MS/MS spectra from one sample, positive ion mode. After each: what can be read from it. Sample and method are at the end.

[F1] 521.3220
206.0810 <100>[C11H12NO3+] 105.0338 <37>[C7H5O+] 178.0861 <18>[C10H12NO2+] 160.0756 <15>[C10H10NO+]
Result: Ion formula C28H45N2O7+; adduct and structure open. (p = 0.99). RT 7.0 min.

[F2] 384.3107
209.1535 <100>[C13H21O2+] 191.1430 <62>[C13H19O+] 163.1481 <51>[C12H19+] 149.1323 <30>[C11H17+] 107.0861 <12>[C8H11+] 93.0703 <11>[C7H9+] 123.1172 <11>[C9H15+] 173.1322 <10>[C13H17+] 125.0601 <10>[C7H9O2+] 366.2435 <10> 384.3128 <9>[C22H42NO4+ precursor] 139.0759 <8>[C8H11O2+] 95.0862 <7>[C7H11+] 153.0917 <7>[C9H13O2+] 81.0708 <7>[C6H9+] 83.0864 <6>[C6H11+] 147.1170 <5>[C11H15+] 167.1072 <4>[C10H15O2+] 121.1014 <4>[C9H13+] 339.2540 <4>[C20H35O4+ (C2H7N lost)] 149.0965 <4> 145.1012 <3>
Result: Likely formula C22H38O4 ([M+NH4]+, ion C22H42NO4+). (p = 0.91). RT 7.0 min.

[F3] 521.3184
206.0811 <100>[C11H12NO3+] 105.0338 <35>[C7H5O+] 160.0755 <18>[C10H10NO+] 164.0931 <13> 178.0861 <10>[C10H12NO2+] 165.0972 <4>
Result: Ion formula C28H45N2O7+; adduct and structure open. (p = 0.99). RT 7.2 min.

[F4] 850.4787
85.0653 <100>[C5H9O+] 127.0390 <93>[C6H7O3+] 313.1642 <84>[C16H25O6+] 299.1487 <43>[C15H23O6+] 109.0287 <28>[C6H5O2+] 211.0963 <22>[C11H15O4+] 95.0859 <21>[C7H11+] 229.1069 <16>[C11H17O5+] 81.0341 <11>[C5H5O+] 197.0813 <9>[C10H13O4+] 89.0603 <7>[C4H9O2+] 401.2165 <7>[C20H33O8+] 415.2303 <7> 113.0962 <6>[C7H13O+] 145.0856 <6>[C7H13O3+] 97.0288 <6>[C5H5O2+] 215.0913 <5>[C10H15O5+] 81.0705 <4> 512.2613 <4> 239.1281 <4> 285.1322 <3> 327.1817 <3>
Result: Likely formula C41H68O17 ([M+NH4]+, ion C41H72NO17+). (p = 0.92). RT 7.2 min.

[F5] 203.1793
203.1791 <100>[C15H23+ precursor] 95.0858 <76>[C7H11+] 109.1013 <61>[C8H13+ (C7H10 lost)] 161.1322 <54>[C12H17+ (C3H6 lost)] 147.1166 <47>[C11H15+ (C4H8 lost)] 133.1010 <46>[C10H13+ (C5H10 lost)] 81.0703 <36>[C6H9+] 119.0856 <33>[C9H11+ (C6H12 lost)] 123.1168 <30>[C9H15+ (C6H8 lost)] 107.0857 <25>[C8H11+ (C7H12 lost)] 105.0701 <19>[C8H9+ (C7H14 lost)] 121.1012 <14>[C9H13+ (C6H10 lost)] 93.0702 <13>[C7H9+] 175.1479 <7>[C13H19+ (C2H4 lost)] 83.0860 <4>[C6H11+] 91.0545 <4>[C7H7+] 79.0547 <3>[C6H7+] 135.1166 <3>[C10H15+ (C5H8 lost)] 97.1014 <2> 145.1010 <2>
Result: Ion formula C15H23+; adduct and structure open. (p = 1.00). RT 7.3 min.

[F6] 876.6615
89.0602 <100>[C4H9O2+] 133.0860 <48>[C6H13O3+] 87.0445 <19>[C4H7O2+] 85.1017 <14>[C6H13+] 177.1121 <13>[C8H17O4+] 117.0913 <13>[C6H13O2+] 97.1015 <7>[C7H13+] 83.0860 <5>[C6H11+] 876.6576 <5>[C44H94NO15+ precursor] 313.3108 <5>[C20H41O2+] 111.1176 <4>[C8H15+] 131.0709 <3> 175.0966 <3> 99.1176 <2> 221.1389 <2> 111.0447 <2>
Result: Likely formula C44H90O15 ([M+NH4]+, ion C44H94NO15+). (p = 0.96). RT 7.6 min.
Candidates for C44H90O15 [M+NH4]+, with the chance of each: CCCCCCCCCCCCCCCCOCCOCCOCCOCCOCCOCCOCCOCCOCCOCCOCCOCCOCCOCCO 0.43; none of these 0.57

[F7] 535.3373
206.0811 <100>[C11H12NO3+] 105.0338 <39>[C7H5O+] 178.0862 <19>[C10H12NO2+] 160.0756 <15>[C10H10NO+]
Result: Ion formula C29H47N2O7+; adduct and structure open. (p = 0.97). RT 7.1 min.

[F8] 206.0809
105.0338 <100>[C7H5O+] 206.0811 <87>[C11H12NO3+ precursor] 160.0756 <57>[C10H10NO+ (CH2O2 lost)] 132.0807 <7>[C9H10N+ (C2H2O3 lost)] 87.0446 <6>[C4H7O2+] 178.0864 <5>[C10H12NO2+ (CO lost)] 88.0479 <4> 95.0495 <2>
Result: Ion formula C11H12NO3+; adduct and structure open. (p = 0.91). RT 7.1 min.

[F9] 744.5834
89.0602 <100>[C4H9O2+] 133.0860 <52>[C6H13O3+] 177.1121 <18>[C8H17O4+] 85.1017 <17>[C6H13+] 117.0913 <11>[C6H13O2+] 87.0446 <9>[C4H7O2+] 97.1016 <7>[C7H13+] 83.0862 <5>[C6H11+] 313.3109 <5>[C20H41O2+] 727.5580 <5>[C38H79O12+ (NH3 lost)] 744.5850 <4>[C38H82NO12+ precursor] 111.1172 <4>[C8H15+] 221.1385 <4>[C10H21O5+] 357.3360 <4> 131.0701 <3> 163.0397 <2> 125.1326 <2> 161.1166 <2> 107.0704 <2>
Result: Likely formula C38H78O12 ([M+NH4]+, ion C38H82NO12+). Class: Organooxygen compounds. (p = 0.96). RT 7.7 min.
Candidates for C38H78O12 [M+NH4]+, with the chance of each: CCCCCCCCCCCCCCCCOCCOCCOCCOCCOCCOCCOCCOCCOCCOCCOCCO 0.44; none of these 0.56

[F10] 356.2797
191.1429 <100>[C13H19O+] 163.1480 <84>[C12H19+] 209.1535 <79>[C13H21O2+] 149.1324 <49>[C11H17+] 123.1169 <30>[C9H15+] 107.0858 <28>[C8H11+] 173.1324 <22>[C13H17+] 95.0859 <21>[C7H11+] 81.0704 <20>[C6H9+] 93.0703 <20>[C7H9+] 83.0860 <15>[C6H11+] 121.1013 <15>[C9H13+] 125.0598 <14>[C7H9O2+] 153.0908 <13>[C9H13O2+] 139.0753 <12>[C8H11O2+] 135.0804 <12>[C9H11O+] 109.1014 <10>[C8H13+] 147.1167 <9>[C11H15+] 149.0962 <9>[C10H13O+] 135.1166 <9>[C10H15+] 131.0856 <8>[C10H11+] 97.0288 <8>[C5H5O2+]
Result: Ion formula C20H38NO4+; adduct and structure open. (p = 1.00). RT 7.0 min.

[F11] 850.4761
127.0390 <100>[C6H7O3+] 85.0653 <96>[C5H9O+] 313.1645 <76>[C16H25O6+] 299.1487 <44>[C15H23O6+] 109.0287 <33>[C6H5O2+] 95.0859 <21>[C7H11+] 211.0964 <20>[C11H15O4+] 229.1069 <16>[C11H17O5+] 197.0806 <10>[C10H13O4+] 81.0341 <10>[C5H5O+] 415.2324 <8>[C21H35O8+] 401.2172 <7>[C20H33O8+] 145.0860 <7>[C7H13O3+] 215.0914 <7>[C10H15O5+] 113.0966 <6>[C7H13O+] 89.0603 <5>[C4H9O2+] 361.2348 <4> 99.0809 <4> 145.0496 <4> 512.2617 <3> 109.1016 <3> 97.0289 <3>
Result: Likely formula C41H68O17 ([M+NH4]+, ion C41H72NO17+). (p = 0.92). RT 7.2 min.

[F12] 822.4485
127.0390 <100>[C6H7O3+] 85.0653 <37>[C5H9O+] 299.1485 <32>[C15H23O6+] 109.0287 <25>[C6H5O2+] 313.1642 <25>[C16H25O6+] 285.1330 <20>[C14H21O6+] 197.0807 <15>[C10H13O4+] 211.0963 <12>[C11H15O4+] 215.0912 <12>[C10H15O5+] 361.2348 <11> 229.1068 <10>[C11H17O5+] 201.0757 <8>[C9H13O5+] 81.0340 <8>[C5H5O+] 271.1172 <8>[C13H19O6+] 387.2008 <7>[C19H31O8+] 183.0651 <7>[C9H11O4+] 401.2164 <7>[C20H33O8+] 187.0599 <6>[C8H11O5+] 169.0492 <5>[C8H9O4+] 145.0856 <5>[C7H13O3+] 131.0703 <5>[C6H11O3+] 145.0495 <5>[C6H9O4+]
Result: Likely formula C39H64O17 ([M+NH4]+, ion C39H68NO17+). (p = 0.97). RT 7.0 min.

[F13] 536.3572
149.0233 <100>[C8H5O3+] 207.0652 <90>[C11H11O4+] 263.2368 <14>[C18H31O+] 245.2262 <13>[C18H29+] 95.0860 <9>[C7H11+] 81.0704 <7>[C6H9+] 294.1094 <6> 109.1015 <6>[C8H13+] 83.0860 <6>[C6H11+] 97.1016 <5>[C7H13+] 133.1012 <5>[C10H13+] 161.1322 <4>[C12H17+] 164.0930 <4> 121.1011 <4>[C9H13+] 149.1324 <4> 147.1166 <3> 135.1168 <3> 206.0807 <3> 175.1483 <3> 107.0858 <3> 123.1171 <3> 189.1638 <3>
Result: Likely formula C30H46O7 ([M+NH4]+, ion C30H50NO7+). (p = 0.92). RT 7.3 min.

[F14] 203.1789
203.1794 <100>[C15H23+ precursor] 95.0860 <61>[C7H11+] 109.1015 <51>[C8H13+ (C7H10 lost)] 147.1168 <41>[C11H15+ (C4H8 lost)] 161.1325 <40>[C12H17+ (C3H6 lost)] 133.1012 <40>[C10H13+ (C5H10 lost)] 81.0705 <32>[C6H9+] 119.0858 <28>[C9H11+ (C6H12 lost)] 123.1170 <23>[C9H15+ (C6H8 lost)] 107.0859 <19>[C8H11+ (C7H12 lost)] 105.0701 <17>[C8H9+ (C7H14 lost)] 121.1012 <12>[C9H13+ (C6H10 lost)] 93.0702 <11>[C7H9+] 175.1486 <6>[C13H19+ (C2H4 lost)] 144.0808 <4> 91.0546 <3>[C7H7+] 160.1244 <3> 79.0548 <2>[C6H7+] 145.1008 <2> 135.1169 <2> 83.0861 <2> 77.0209 <2>
Result: Ion formula C15H23+; adduct and structure open. (p = 1.00). RT 7.7 min.

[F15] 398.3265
116.0708 <100>[C5H10NO2+] 111.0443 <29>[C6H7O2+] 134.0811 <19>[C5H12NO3+] 95.0496 <11>[C6H7O+] 106.0866 <8>[C4H12NO2+] 152.0535 <5> 95.0857 <5>[C7H11+] 83.0497 <4>[C5H7O+] 357.2027 <4> 126.0372 <3> 81.0703 <3> 88.0762 <3> 357.2419 <2> 121.1015 <2> 109.1015 <2>
Result: Ion formula C23H44NO4+; adduct and structure open. (p = 0.99). RT 7.3 min.

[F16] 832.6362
89.0602 <100>[C4H9O2+] 133.0859 <49>[C6H13O3+] 85.1017 <17>[C6H13+] 177.1122 <17>[C8H17O4+] 87.0445 <13>[C4H7O2+] 117.0910 <10>[C6H13O2+] 83.0862 <5>[C6H11+] 97.1020 <5>[C7H13+] 111.1175 <4> 313.3111 <3> 131.0707 <3> 99.1175 <3> 832.6321 <3>[C42H90NO14+ precursor] 221.1391 <2> 269.2852 <2>
Result: Likely formula C42H86O14 ([M+NH4]+, ion C42H90NO14+). Class: Organooxygen compounds. (p = 0.96). RT 7.7 min.
Candidates for C42H86O14 [M+NH4]+, with the chance of each: CCCCCCCCCCCCCCCCOCCOCCOCCOCCOCCOCCOCCOCCOCCOCCOCCOCCOCCO 0.30; none of these 0.70

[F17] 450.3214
127.1118 <100>[C8H15O+] 149.0233 <64>[C8H5O3+] 109.1014 <35>[C8H13+] 203.1792 <10>[C15H23+] 203.1177 <8> 141.1273 <5>[C9H17O+] 99.0808 <4>[C6H11O+] 144.0808 <4> 83.0862 <3> 113.0965 <3> 95.0859 <2> 123.1167 <2> 81.0703 <2> 115.0755 <2> 167.0339 <2> 85.1017 <2>
Result: Tentative composition C26H44NO5+. (p = 0.82). RT 7.1 min.

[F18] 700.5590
89.0602 <100>[C4H9O2+] 133.0860 <57>[C6H13O3+] 85.1019 <17>[C6H13+] 177.1128 <15>[C8H17O4+] 117.0914 <10>[C6H13O2+] 87.0447 <10>[C4H7O2+] 310.3105 <9>[C20H40NO+] 313.3096 <7>[C20H41O2+] 97.1016 <6>[C7H13+] 683.5253 <6> 107.0707 <4>[C4H11O3+] 81.0702 <4>[C6H9+] 630.0269 <4> 111.1168 <4> 221.1389 <3> 149.0237 <3>
Result: Likely formula C36H74O11 ([M+NH4]+, ion C36H78NO11+). (p = 0.96). RT 7.7 min.
Candidates for C36H74O11 [M+NH4]+, with the chance of each: CCCCCCCCCCCCCCCCOCCOCCOCCOCCOCCOCCOCCOCCOCCOCCO 0.50; none of these 0.50

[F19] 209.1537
163.1481 <100>[C12H19+ (CH2O2 lost)] 107.0859 <89>[C8H11+] 191.1430 <85>[C13H19O+ (H2O lost)] 93.0703 <78>[C7H9+] 123.1170 <68>[C9H15+ (C4H6O2 lost)] 81.0704 <62>[C6H9+] 149.1325 <60>[C11H17+ (C2H4O2 lost)] 95.0860 <46>[C7H11+] 121.1013 <45>[C9H13+ (C4H8O2 lost)] 173.1325 <38>[C13H17+ (2 H2O lost)] 79.0548 <34>[C6H7+] 135.0804 <31>[C9H11O+ (C4H10O lost)] 83.0860 <29>[C6H11+] 131.0857 <26>[C10H11+ (C3H10O2 lost)] 209.1533 <26>[C13H21O2+ precursor] 109.1015 <24>[C8H13+] 121.0651 <21>[C8H9O+ (C5H12O lost)] 149.0962 <19>[C10H13O+ (C3H8O lost)] 139.0753 <18>[C8H11O2+ (C5H10 lost)] 135.1167 <18>[C10H15+ (C3H6O2 lost)] 147.1168 <15>[C11H15+ (C2H6O2 lost)] 125.0599 <14>[C7H9O2+ (C6H12 lost)]
Result: Ion formula C13H21O2+; adduct and structure open. (p = 1.00). RT 7.0 min.

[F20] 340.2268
203.1793 <100>[C15H23+] 95.0859 <18>[C7H11+] 161.1324 <15>[C12H17+] 109.1014 <14>[C8H13+] 133.1012 <10>[C10H13+] 147.1167 <9>[C11H15+] 81.0704 <7>[C6H9+] 123.1169 <6>[C9H15+] 107.0858 <5>[C8H11+] 119.0857 <5>[C9H11+] 340.2293 <4>[C22H30NO2+ precursor] 126.0372 <3> 121.1014 <3> 105.0702 <3> 93.0703 <3> 120.0443 <2> 138.0549 <2>
Result: Ion formula C22H30NO2+; adduct and structure open. (p = 1.00). RT 7.3 min.

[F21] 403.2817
403.2817 <100>[C23H40NaO4+ precursor] 133.0260 <22>[C6H6NaO2+] 111.0443 <18>[C6H7O2+] 293.2449 <18>[C17H34NaO2+] 83.0497 <5>[C5H7O+]
Result: Likely formula C23H40O4 ([M+Na]+, ion C23H40NaO4+). (p = 0.98). RT 7.6 min.
Candidates for C23H40O4 [M+Na]+, with the chance of each: CCCCCCCCCCCCCCCCC(=O)OCc1ccc(CO)o1 (in silico) 0.15; none of these 0.85

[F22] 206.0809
105.0338 <100>[C7H5O+] 206.0810 <89>[C11H12NO3+ precursor] 160.0756 <54>[C10H10NO+ (CH2O2 lost)] 87.0445 <11>[C4H7O2+] 88.0479 <8> 132.0808 <8>[C9H10N+ (C2H2O3 lost)] 178.0859 <3> 95.0496 <2>
Result: Ion formula C11H12NO3+; adduct and structure open. (p = 0.91). RT 7.2 min.

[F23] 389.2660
389.2659 <100>[C22H38NaO4+ precursor] 133.0260 <24>[C6H6NaO2+] 111.0443 <20>[C6H7O2+] 279.2296 <18>[C16H32NaO2+] 149.0233 <13> 254.2190 <7> 83.0498 <6>[C5H7O+] 80.9484 <2> 331.2220 <2> 253.2160 <2>[C16H29O2+] 167.0341 <1> 109.1005 <1>[C8H13+] 87.0444 <1>[C4H7O2+] 97.1015 <1>[C7H13+] 111.1170 <1>[C8H15+] 321.6588 <1> 210.8912 <1>
Result: Likely formula C22H38O4 ([M+Na]+, ion C22H38NaO4+). (p = 0.96). RT 7.6 min.
Candidates for C22H38O4 [M+Na]+, with the chance of each: CCCCCCCCCCCCCCCC(=O)OCc1ccc(CO)o1 (in silico) 0.15; none of these 0.85

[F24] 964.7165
89.0602 <100>[C4H9O2+] 133.0860 <49>[C6H13O3+] 87.0445 <20>[C4H7O2+] 85.1016 <15>[C6H13+] 177.1121 <14>[C8H17O4+] 117.0912 <11>[C6H13O2+] 97.1018 <8>[C7H13+] 175.0972 <4>[C8H15O4+] 83.0863 <4>[C6H11+] 131.0709 <4>[C6H11O3+] 161.1172 <3> 111.1171 <3> 357.3367 <3> 313.3098 <3> 307.9969 <3> 221.1390 <2>
Result: Likely formula C48H98O17 ([M+NH4]+, ion C48H102NO17+). (p = 0.95). RT 7.6 min.
Candidates for C48H98O17 [M+NH4]+, with the chance of each: CCCCCCCCCCCCCCCCOCCOCCOCCOCCOCCOCCOCCOCCOCCOCCOCCOCCOCCOCCOCCOCCO 0.30; none of these 0.70

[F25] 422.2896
127.1118 <100>[C8H15O+] 149.0233 <47>[C8H5O3+] 109.1014 <44>[C8H13+] 99.0808 <6>[C6H11O+] 255.2317 <4>[C16H31O2+] 113.0963 <4> 83.0860 <4>
Result: Tentative composition C24H40NO5+. (p = 0.86). RT 7.1 min.

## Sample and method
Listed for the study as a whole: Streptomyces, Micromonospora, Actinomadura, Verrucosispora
Acquired on: Q Exactive
Preparation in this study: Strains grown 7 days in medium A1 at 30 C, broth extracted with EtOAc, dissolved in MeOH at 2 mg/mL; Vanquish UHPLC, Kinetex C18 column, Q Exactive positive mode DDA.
Time: 7 days
Medium: medium A1
Method: Q Exactive, C18, positive mode
Extract: ethyl acetate
Strain: PTE-049
Material: bacterial culture crude extract
Title: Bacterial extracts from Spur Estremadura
